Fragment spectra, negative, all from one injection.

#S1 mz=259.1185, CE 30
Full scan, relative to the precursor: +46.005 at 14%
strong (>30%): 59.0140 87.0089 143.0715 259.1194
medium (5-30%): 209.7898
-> Composition C12H19O6-; not identified further. Observed at 16.1 min.

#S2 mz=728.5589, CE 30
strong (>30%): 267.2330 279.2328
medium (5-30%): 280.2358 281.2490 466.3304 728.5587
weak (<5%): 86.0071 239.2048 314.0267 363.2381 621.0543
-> Likely formula C41H80NO7P ([M-H]-, ion C41H79NO7P-). Class: Glycerophospholipids. Observed at 16.1 min.

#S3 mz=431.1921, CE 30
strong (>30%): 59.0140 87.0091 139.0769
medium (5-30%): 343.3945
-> Composition C20H31O10-; not identified further. Observed at 16.1 min.

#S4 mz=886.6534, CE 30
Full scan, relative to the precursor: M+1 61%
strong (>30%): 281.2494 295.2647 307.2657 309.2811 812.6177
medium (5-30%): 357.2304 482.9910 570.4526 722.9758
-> phosphatidylcholine; PC 19:1_20:1; C47H90NO8P; [M+CH3COO]-. Observed at 16.1 min.

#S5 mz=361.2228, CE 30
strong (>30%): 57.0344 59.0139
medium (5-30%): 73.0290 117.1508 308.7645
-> Fragments: 59.0139 C2H3O2-, 57.0344 C3H5O-. Composition C18H33O7-; not identified further. Observed at 16.1 min.

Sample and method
Sample origin: Caenorhabditis elegans
Instrument: Thermo Orbitrap ID-X Tribrid
Study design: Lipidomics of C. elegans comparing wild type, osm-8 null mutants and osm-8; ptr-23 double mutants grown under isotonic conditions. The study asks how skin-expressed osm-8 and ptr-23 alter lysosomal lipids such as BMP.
This injection: time: day 1 adult; material: whole worms (day 1 adults); method: negative mode lipidomics, C18; genotype: wild type; medium: NGM plates with OP50, 51 mM NaCl
Study: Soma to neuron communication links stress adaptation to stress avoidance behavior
